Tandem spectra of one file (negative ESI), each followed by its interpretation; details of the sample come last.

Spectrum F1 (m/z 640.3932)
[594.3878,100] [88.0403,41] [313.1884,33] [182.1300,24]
The ion is C31H54N5O9-. Likely class: Peptidomimetics.
Annotated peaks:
- 88.0403: C3H6NO2-
- 182.1300: C9H16N3O-
- 313.1884: C14H25N4O4-
- 594.3878: C30H52N5O7- loss of CH2O2

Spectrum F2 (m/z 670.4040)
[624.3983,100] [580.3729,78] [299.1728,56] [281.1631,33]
The ion is C32H56N5O10-.
Annotated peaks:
- 299.1728: C13H23N4O4-
- 580.3729: C29H50N5O7- loss of C3H6O3
- 624.3983: C31H54N5O8- loss of CH2O2

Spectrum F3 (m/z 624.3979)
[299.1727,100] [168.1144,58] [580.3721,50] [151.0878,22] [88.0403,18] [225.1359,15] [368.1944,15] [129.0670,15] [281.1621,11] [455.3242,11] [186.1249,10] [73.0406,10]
C31H54N5O8-; most likely C31H55N5O8 as [M-H]-. No structure assigned.
Annotated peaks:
- 73.0406: C2H5N2O-
- 88.0403: C3H6NO2-
- 129.0670: C5H9N2O2-
- 151.0878: C8H11N2O-
- 168.1144: C8H14N3O-
- 186.1249: C8H16N3O2-
- 225.1359: C10H17N4O2-
- 281.1621: C13H21N4O3-
- 299.1727: C13H23N4O4-
- 368.1944: C16H26N5O5-
- 455.3242: C23H43N4O5-
- 580.3721: C29H50N5O7- loss of C2H4O

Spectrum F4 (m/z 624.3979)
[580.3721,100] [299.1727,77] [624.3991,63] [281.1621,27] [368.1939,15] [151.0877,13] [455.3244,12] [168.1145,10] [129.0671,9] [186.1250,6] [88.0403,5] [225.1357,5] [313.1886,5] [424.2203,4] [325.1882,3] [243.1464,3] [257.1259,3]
C31H54N5O8-; most likely C31H55N5O8 as [M-H]-. No structure assigned.
Annotated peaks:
- 88.0403: C3H6NO2-
- 129.0671: C5H9N2O2-
- 151.0877: C8H11N2O-
- 168.1145: C8H14N3O-
- 186.1250: C8H16N3O2-
- 225.1357: C10H17N4O2-
- 281.1621: C13H21N4O3-
- 299.1727: C13H23N4O4-
- 313.1886: C14H25N4O4-
- 368.1939: C16H26N5O5-
- 455.3244: C23H43N4O5-
- 580.3721: C29H50N5O7- loss of C2H4O
- 624.3991: precursor

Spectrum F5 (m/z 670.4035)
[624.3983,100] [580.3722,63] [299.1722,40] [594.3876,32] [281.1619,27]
The ion is C32H56N5O10-.
Annotated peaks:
- 281.1619: C13H21N4O3-
- 580.3722: C29H50N5O7- loss of C3H6O3
- 594.3876: C30H52N5O7- loss of C2H4O3
- 624.3983: C31H54N5O8- loss of CH2O2

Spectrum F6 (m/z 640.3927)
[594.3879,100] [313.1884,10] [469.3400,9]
The ion is C31H54N5O9-. Likely class: Peptidomimetics.
Annotated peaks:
- 313.1884: C14H25N4O4-
- 469.3400: C24H45N4O5-
- 594.3879: C30H52N5O7- loss of CH2O2

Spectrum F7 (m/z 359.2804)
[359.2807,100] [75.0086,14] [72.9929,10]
C20H39O5-; most likely C20H40O5 as [M-H]-. No structure assigned.
Possible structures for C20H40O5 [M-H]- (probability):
- O=C(O)C(O)C(O)CCCCCCCCCCCCCCCCCO (in silico) (0.08)
- CCCCCCCCCCCCCCCCC(O)C(O)C(O)C(=O)O (in silico) (0.07)
- not listed (0.85)
Annotated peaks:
- 72.9929: C2HO3-
- 75.0086: C2H3O3-
- 359.2807: precursor

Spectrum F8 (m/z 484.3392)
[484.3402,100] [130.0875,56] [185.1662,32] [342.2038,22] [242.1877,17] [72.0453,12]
C25H46N3O6-; most likely C25H47N3O6 as [M-H]-. No structure assigned.
Annotated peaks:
- 72.0453: C3H6NO-
- 130.0875: C6H12NO2-
- 185.1662: C10H21N2O-
- 242.1877: C12H24N3O2-
- 342.2038: C16H28N3O5-
- 484.3402: precursor

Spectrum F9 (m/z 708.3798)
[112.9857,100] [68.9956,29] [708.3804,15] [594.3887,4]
The ion is C32H55N5NaO11-. Another ion of the same compound would help confirm this.
Annotated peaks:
- 68.9956: CH2NaO2-
- 112.9857: C2H2NaO4-
- 708.3804: precursor

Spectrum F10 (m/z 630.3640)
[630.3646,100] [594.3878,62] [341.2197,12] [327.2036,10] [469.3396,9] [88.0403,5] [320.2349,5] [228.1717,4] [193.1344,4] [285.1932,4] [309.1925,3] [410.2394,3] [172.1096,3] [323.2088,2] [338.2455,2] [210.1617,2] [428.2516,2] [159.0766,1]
C30H53ClN5O7-; most likely C30H53N5O7 as [M+Cl]-. No structure assigned. Likely class: Peptidomimetics.
Possible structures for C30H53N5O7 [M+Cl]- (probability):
- emericellamide D, CCCCCCC(C)C1CC(=O)NCC(=O)NC(C(C)C)C(=O)NC(CC(C)C)C(=O)NC(C)C(=O)NC(C)C(=O)O1 (0.14)
- emericellamide C, CCCCCCCC1OC(=O)C(C)NC(=O)C(C)NC(=O)C(CC(C)C)NC(=O)C(C(C)C)NC(=O)CNC(=O)C1C (0.11)
- CCCCCCCCC1CC(=O)NCC(=O)NC(C(C)C)C(=O)NC(CC(C)C)C(=O)NC(C)C(=O)NC(C)C(=O)O1 (in silico) (0.09)
- CCCCCCC(C)C1OC(=O)CNC(=O)C(C)NC(=O)C(CC(C)C)NC(=O)C(C(C)C)NC(=O)CNC(=O)C1C (0.04)
- not listed (0.62)
Annotated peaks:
- 88.0403: C3H6NO2-
- 172.1096: C7H14N3O2-
- 193.1344: C11H17N2O-
- 228.1717: C11H22N3O2-
- 285.1932: C13H25N4O3-
- 320.2349: C18H30N3O2-
- 327.2036: C15H27N4O4-
- 341.2197: C16H29N4O4-
- 469.3396: C24H45N4O5-
- 594.3878: C30H52N5O7- loss of HCl
- 630.3646: precursor

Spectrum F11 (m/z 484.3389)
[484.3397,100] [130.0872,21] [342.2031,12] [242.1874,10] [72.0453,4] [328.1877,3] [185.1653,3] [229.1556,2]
C25H46N3O6-; most likely C25H47N3O6 as [M-H]-. No structure assigned.
Annotated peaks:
- 72.0453: C3H6NO-
- 130.0872: C6H12NO2-
- 185.1653: C10H21N2O-
- 229.1556: C11H21N2O3-
- 242.1874: C12H24N3O2-
- 328.1877: C15H26N3O5-
- 342.2031: C16H28N3O5-
- 484.3397: precursor

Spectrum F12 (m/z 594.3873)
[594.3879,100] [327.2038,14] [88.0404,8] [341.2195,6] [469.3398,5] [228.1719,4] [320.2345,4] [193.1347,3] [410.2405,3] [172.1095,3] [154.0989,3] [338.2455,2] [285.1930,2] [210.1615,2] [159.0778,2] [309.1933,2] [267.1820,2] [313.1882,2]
C30H52N5O7-; most likely C30H53N5O7 as [M-H]-. No structure assigned. Likely class: Peptidomimetics.
Possible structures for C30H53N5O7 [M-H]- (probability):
- emericellamide D, CCCCCCC(C)C1CC(=O)NCC(=O)NC(C(C)C)C(=O)NC(CC(C)C)C(=O)NC(C)C(=O)NC(C)C(=O)O1 (0.07)
- CCCCCCCCC1CC(=O)NCC(=O)NC(C(C)C)C(=O)NC(CC(C)C)C(=O)NC(C)C(=O)NC(C)C(=O)O1 (in silico) (0.07)
- emericellamide C, CCCCCCCC1OC(=O)C(C)NC(=O)C(C)NC(=O)C(CC(C)C)NC(=O)C(C(C)C)NC(=O)CNC(=O)C1C (0.05)
- not listed (0.81)
Annotated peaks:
- 88.0404: C3H6NO2-
- 154.0989: C7H12N3O-
- 159.0778: C6H11N2O3-
- 172.1095: C7H14N3O2-
- 193.1347: C11H17N2O-
- 210.1615: C11H20N3O-
- 228.1719: C11H22N3O2-
- 285.1930: C13H25N4O3-
- 309.1933: C15H25N4O3-
- 313.1882: C14H25N4O4-
- 320.2345: C18H30N3O2-
- 327.2038: C15H27N4O4-
- 338.2455: C18H32N3O3-
- 341.2195: C16H29N4O4-
- 410.2405: C19H32N5O5-
- 469.3398: C24H45N4O5-
- 594.3879: precursor

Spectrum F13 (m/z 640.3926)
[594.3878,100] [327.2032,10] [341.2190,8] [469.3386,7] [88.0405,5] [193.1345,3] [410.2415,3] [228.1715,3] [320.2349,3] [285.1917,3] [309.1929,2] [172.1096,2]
The ion is C31H54N5O9-. Likely class: Peptidomimetics.
Annotated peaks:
- 88.0405: C3H6NO2-
- 594.3878: C30H52N5O7- loss of CH2O2

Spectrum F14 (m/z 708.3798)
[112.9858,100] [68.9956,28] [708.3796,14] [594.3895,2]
The ion is C32H55N5NaO11-. Another ion of the same compound would help confirm this.
Annotated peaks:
- 68.9956: CH2NaO2-
- 112.9858: C2H2NaO4-
- 708.3796: precursor

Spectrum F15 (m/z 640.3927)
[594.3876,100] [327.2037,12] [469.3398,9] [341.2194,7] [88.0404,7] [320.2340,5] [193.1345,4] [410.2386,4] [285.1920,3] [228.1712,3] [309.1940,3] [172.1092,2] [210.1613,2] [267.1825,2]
The ion is C31H54N5O9-. Likely class: Peptidomimetics.
Annotated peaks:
- 88.0404: C3H6NO2-
- 320.2340: C18H30N3O2-
- 327.2037: C15H27N4O4-
- 341.2194: C16H29N4O4-
- 594.3876: C30H52N5O7- loss of CH2O2

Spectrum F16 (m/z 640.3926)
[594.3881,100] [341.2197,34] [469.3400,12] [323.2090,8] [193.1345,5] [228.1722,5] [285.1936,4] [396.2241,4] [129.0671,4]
The ion is C31H54N5O9-. Likely class: Peptidomimetics.
Annotated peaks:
- 193.1345: C11H17N2O-
- 228.1722: C11H22N3O2-
- 285.1936: C13H25N4O3-
- 323.2090: C16H27N4O3-
- 341.2197: C16H29N4O4-
- 469.3400: C24H45N4O5-
- 594.3881: C30H52N5O7- loss of CH2O2

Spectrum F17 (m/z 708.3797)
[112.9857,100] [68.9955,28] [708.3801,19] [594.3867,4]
The ion is C32H55N5NaO11-. Another ion of the same compound would help confirm this.
Annotated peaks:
- 68.9955: CH2NaO2-
- 112.9857: C2H2NaO4-
- 708.3801: precursor

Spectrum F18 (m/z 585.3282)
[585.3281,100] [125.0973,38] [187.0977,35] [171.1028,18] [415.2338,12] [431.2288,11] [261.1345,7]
The ion is C30H49O11-. Likely class: Glycerolipids.
Annotated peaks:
- 125.0973: C8H13O-
- 171.1028: C9H15O3-
- 187.0977: C9H15O4-
- 261.1345: C12H21O6-
- 415.2338: C21H35O8-
- 431.2288: C21H35O9-
- 585.3281: precursor

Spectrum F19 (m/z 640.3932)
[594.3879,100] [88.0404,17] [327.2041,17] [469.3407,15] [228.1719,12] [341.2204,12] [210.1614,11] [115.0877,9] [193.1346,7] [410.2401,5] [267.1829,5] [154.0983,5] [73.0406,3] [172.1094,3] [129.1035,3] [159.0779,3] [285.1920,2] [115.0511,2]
The ion is C31H54N5O9-.
Annotated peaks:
- 88.0404: C3H6NO2-
- 115.0877: C5H11N2O-
- 154.0983: C7H12N3O-
- 193.1346: C11H17N2O-
- 210.1614: C11H20N3O-
- 228.1719: C11H22N3O2-
- 267.1829: C13H23N4O2-
- 327.2041: C15H27N4O4-
- 341.2204: C16H29N4O4-
- 469.3407: C24H45N4O5-
- 594.3879: C30H52N5O7- loss of CH2O2

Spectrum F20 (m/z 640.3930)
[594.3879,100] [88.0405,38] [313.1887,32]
The ion is C31H54N5O9-.
Annotated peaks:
- 88.0405: C3H6NO2-
- 313.1887: C14H25N4O4-
- 594.3879: C30H52N5O7- loss of CH2O2

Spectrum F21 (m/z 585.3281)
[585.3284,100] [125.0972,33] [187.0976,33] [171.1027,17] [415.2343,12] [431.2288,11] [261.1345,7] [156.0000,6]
The ion is C30H49O11-.
Annotated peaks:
- 125.0972: C8H13O-
- 171.1027: C9H15O3-
- 187.0976: C9H15O4-
- 261.1345: C12H21O6-
- 415.2343: C21H35O8-
- 431.2288: C21H35O9-
- 585.3284: precursor

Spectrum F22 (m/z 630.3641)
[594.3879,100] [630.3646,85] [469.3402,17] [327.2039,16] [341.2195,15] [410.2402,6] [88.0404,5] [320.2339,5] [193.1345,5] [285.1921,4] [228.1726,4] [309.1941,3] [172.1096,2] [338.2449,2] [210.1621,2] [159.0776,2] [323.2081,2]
C30H53ClN5O7-; most likely C30H53N5O7 as [M+Cl]-. No structure assigned. Likely class: Peptidomimetics.
Possible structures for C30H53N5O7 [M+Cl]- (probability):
- emericellamide D, CCCCCCC(C)C1CC(=O)NCC(=O)NC(C(C)C)C(=O)NC(CC(C)C)C(=O)NC(C)C(=O)NC(C)C(=O)O1 (0.14)
- emericellamide C, CCCCCCCC1OC(=O)C(C)NC(=O)C(C)NC(=O)C(CC(C)C)NC(=O)C(C(C)C)NC(=O)CNC(=O)C1C (0.11)
- CCCCCCCCC1CC(=O)NCC(=O)NC(C(C)C)C(=O)NC(CC(C)C)C(=O)NC(C)C(=O)NC(C)C(=O)O1 (in silico) (0.09)
- CCCCCCC(C)C1OC(=O)CNC(=O)C(C)NC(=O)C(CC(C)C)NC(=O)C(C(C)C)NC(=O)CNC(=O)C1C (0.04)
- not listed (0.62)
Annotated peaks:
- 88.0404: C3H6NO2-
- 193.1345: C11H17N2O-
- 320.2339: C18H30N3O2-
- 327.2039: C15H27N4O4-
- 341.2195: C16H29N4O4-
- 410.2402: C19H32N5O5-
- 469.3402: C24H45N4O5-
- 594.3879: C30H52N5O7- loss of HCl
- 630.3646: precursor

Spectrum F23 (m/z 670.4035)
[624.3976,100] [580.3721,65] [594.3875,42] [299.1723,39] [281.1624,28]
The ion is C32H56N5O10-.
Annotated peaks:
- 281.1624: C13H21N4O3-
- 299.1723: C13H23N4O4-
- 580.3721: C29H50N5O7- loss of C3H6O3
- 594.3875: C30H52N5O7- loss of C2H4O3
- 624.3976: C31H54N5O8- loss of CH2O2

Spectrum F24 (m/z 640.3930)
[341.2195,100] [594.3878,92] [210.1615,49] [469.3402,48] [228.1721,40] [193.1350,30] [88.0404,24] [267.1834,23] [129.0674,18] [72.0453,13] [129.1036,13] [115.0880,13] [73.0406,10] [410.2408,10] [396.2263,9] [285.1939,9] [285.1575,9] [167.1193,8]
The ion is C31H54N5O9-.
Annotated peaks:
- 72.0453: C3H6NO-
- 73.0406: C2H5N2O-
- 88.0404: C3H6NO2-
- 115.0880: C5H11N2O-
- 129.0674: C5H9N2O2-
- 129.1036: C6H13N2O-
- 167.1193: C9H15N2O-
- 193.1350: C11H17N2O-
- 210.1615: C11H20N3O-
- 228.1721: C11H22N3O2-
- 267.1834: C13H23N4O2-
- 285.1575: C12H21N4O4-
- 285.1939: C13H25N4O3-
- 341.2195: C16H29N4O4-
- 396.2263: C18H30N5O5-
- 469.3402: C24H45N4O5-
- 594.3878: C30H52N5O7- loss of CH2O2

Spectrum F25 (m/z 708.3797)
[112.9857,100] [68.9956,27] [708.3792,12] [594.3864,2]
The ion is C32H55N5NaO11-. Another ion of the same compound would help confirm this.
Annotated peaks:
- 68.9956: CH2NaO2-
- 112.9857: C2H2NaO4-
- 708.3792: precursor

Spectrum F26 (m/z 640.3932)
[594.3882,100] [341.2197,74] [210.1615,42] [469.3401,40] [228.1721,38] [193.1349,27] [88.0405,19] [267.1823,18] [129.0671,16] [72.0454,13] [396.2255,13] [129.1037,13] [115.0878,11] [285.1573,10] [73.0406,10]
The ion is C31H54N5O9-. Likely class: Peptidomimetics.
Annotated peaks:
- 72.0454: C3H6NO-
- 73.0406: C2H5N2O-
- 88.0405: C3H6NO2-
- 115.0878: C5H11N2O-
- 129.0671: C5H9N2O2-
- 129.1037: C6H13N2O-
- 193.1349: C11H17N2O-
- 210.1615: C11H20N3O-
- 228.1721: C11H22N3O2-
- 285.1573: C12H21N4O4-
- 341.2197: C16H29N4O4-
- 396.2255: C18H30N5O5-
- 469.3401: C24H45N4O5-
- 594.3882: C30H52N5O7- loss of CH2O2

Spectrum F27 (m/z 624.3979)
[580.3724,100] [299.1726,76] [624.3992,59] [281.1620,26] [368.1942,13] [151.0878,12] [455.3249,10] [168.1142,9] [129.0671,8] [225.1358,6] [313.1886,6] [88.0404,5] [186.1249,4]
C31H54N5O8-; most likely C31H55N5O8 as [M-H]-. No structure assigned.
Annotated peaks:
- 88.0404: C3H6NO2-
- 129.0671: C5H9N2O2-
- 151.0878: C8H11N2O-
- 168.1142: C8H14N3O-
- 186.1249: C8H16N3O2-
- 225.1358: C10H17N4O2-
- 281.1620: C13H21N4O3-
- 299.1726: C13H23N4O4-
- 313.1886: C14H25N4O4-
- 368.1942: C16H26N5O5-
- 455.3249: C23H43N4O5-
- 580.3724: C29H50N5O7- loss of C2H4O
- 624.3992: precursor

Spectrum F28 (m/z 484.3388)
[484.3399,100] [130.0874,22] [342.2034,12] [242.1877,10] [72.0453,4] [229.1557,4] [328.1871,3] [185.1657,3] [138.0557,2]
C25H46N3O6-; most likely C25H47N3O6 as [M-H]-. No structure assigned.
Annotated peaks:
- 72.0453: C3H6NO-
- 130.0874: C6H12NO2-
- 138.0557: C7H8NO2-
- 185.1657: C10H21N2O-
- 229.1557: C11H21N2O3-
- 242.1877: C12H24N3O2-
- 328.1871: C15H26N3O5-
- 342.2034: C16H28N3O5-
- 484.3399: precursor

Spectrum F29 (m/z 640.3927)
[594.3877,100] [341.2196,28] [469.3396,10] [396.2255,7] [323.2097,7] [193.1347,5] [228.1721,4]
The ion is C31H54N5O9-. Likely class: Peptidomimetics.
Annotated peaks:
- 193.1347: C11H17N2O-
- 228.1721: C11H22N3O2-
- 323.2097: C16H27N4O3-
- 341.2196: C16H29N4O4-
- 396.2255: C18H30N5O5-
- 594.3877: C30H52N5O7- loss of CH2O2
